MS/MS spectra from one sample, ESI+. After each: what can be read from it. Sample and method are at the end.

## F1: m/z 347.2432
67.0543 (469) "C5H7+"
71.0492 (378) "C4H7O+"
81.0699 (564) "C6H9+"
93.0698 (447) "C7H9+"
95.0855 (446) "C7H11+"
99.0805 (372) "C6H11O+"
109.0648 (468) "C7H9O+"
123.0805 (402) "C8H11O+"
275.2007 (826) "C18H27O2+ (H8O4 lost)"
293.2110 (999) "C18H29O3+ (3 H2O lost)"
ID: Likely formula C18H34O6 ([M+H]+, ion C18H35O6+). Estimated probability 0.98. Retention time: 299 s.

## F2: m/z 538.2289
57.0337 (83) "C3H5O+"
71.0492 (557) "C4H7O+"
83.0491 (77) "C5H7O+"
85.0284 (659) "C4H5O2+"
97.0285 (148) "C5H5O2+"
105.0336 (999) "C7H5O+"
129.0547 (229) "C6H9O3+"
147.0653 (114) "C6H11O4+"
249.0755 (96) "C13H13O5+"
267.0862 (719) "C13H15O6+"
ID: Likely formula C26H32O11 ([M+NH4]+, ion C26H36NO11+). Estimated probability 1.00. Retention time: 304 s.

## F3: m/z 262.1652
79.0542 (189) "C6H7+"
81.0698 (130) "C6H9+"
93.0700 (223) "C7H9+"
107.0856 (133) "C8H11+"
121.1013 (499) "C9H13+"
135.1169 (118) "C10H15+"
139.1118 (230) "C9H15O+"
163.1116 (229) "C11H15O+ (CH9NO4 lost)"
227.1275 (233) "C12H19O4+ (H2O + NH3 lost)"
245.1382 (999) "C12H21O5+ (NH3 lost)"
ID: Ion formula C12H24NO5+; adduct and structure open. Estimated probability 1.00. Retention time: 297 s.

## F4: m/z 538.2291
57.0337 (78) "C3H5O+"
71.0492 (524) "C4H7O+"
83.0491 (79) "C5H7O+"
85.0284 (583) "C4H5O2+"
97.0284 (129) "C5H5O2+"
105.0335 (999) "C7H5O+"
129.0546 (202) "C6H9O3+"
147.0653 (115) "C6H11O4+"
249.0756 (80) "C13H13O5+"
267.0861 (657) "C13H15O6+"
ID: Likely formula C26H32O11 ([M+NH4]+, ion C26H36NO11+). Estimated probability 1.00. Retention time: 300 s.

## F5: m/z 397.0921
97.0285 (113) "C5H5O2+"
113.0235 (316) "C5H5O3+"
125.0235 (292) "C6H5O3+"
153.0183 (520) "C7H5O4+"
165.0181 (384) "C8H5O4+"
272.1250 (256)
273.0757 (112) "C15H13O5+"
273.1302 (140)
277.0343 (999) "C13H9O7+"
397.0910 (293) "precursor"
ID: Likely formula C21H16O8 ([M+H]+, ion C21H17O8+). Class: Flavonoids. Estimated probability 0.95. Retention time: 305 s.

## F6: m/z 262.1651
79.0542 (176) "C6H7+"
81.0698 (181) "C6H9+"
93.0698 (245) "C7H9+"
99.0805 (205) "C6H11O+"
113.0596 (177) "C6H9O2+"
121.1012 (449) "C9H13+"
127.0755 (300) "C7H11O2+"
139.1117 (277) "C9H15O+"
227.1280 (202) "C12H19O4+ (H2O + NH3 lost)"
245.1382 (999) "C12H21O5+ (NH3 lost)"
ID: Ion formula C12H24NO5+; adduct and structure open. Estimated probability 1.00. Retention time: 301 s.

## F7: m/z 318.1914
93.0699 (220) "C7H9+"
95.0856 (327) "C7H11+"
97.0649 (423) "C6H9O+"
99.0442 (999) "C5H7O2+"
123.0803 (191) "C8H11O+"
135.1169 (195) "C10H15+"
157.0860 (501) "C8H13O3+"
163.1119 (176) "C11H15O+"
227.1278 (385) "C12H19O4+ (C3H9NO2 lost)"
283.1545 (483) "C15H23O5+ (H2O + NH3 lost)"
ID: Ion formula C15H28NO6+; adduct and structure open. Estimated probability 0.99. Retention time: 303 s.

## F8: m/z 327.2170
55.0545 (258) "C4H7+"
67.0544 (354) "C5H7+"
79.0543 (329) "C6H7+"
81.0699 (405) "C6H9+"
93.0699 (347) "C7H9+"
95.0854 (301) "C7H11+"
107.0854 (301) "C8H11+"
119.0859 (271) "C9H11+"
123.0808 (330) "C8H11O+"
291.1951 (999) "C18H27O3+ (2 H2O lost)"
ID: Ion formula C18H31O5+; adduct and structure open. Estimated probability 1.00. Retention time: 302 s.

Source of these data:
Source: Mus musculus
Mass spectrometer: Q Exactive
Data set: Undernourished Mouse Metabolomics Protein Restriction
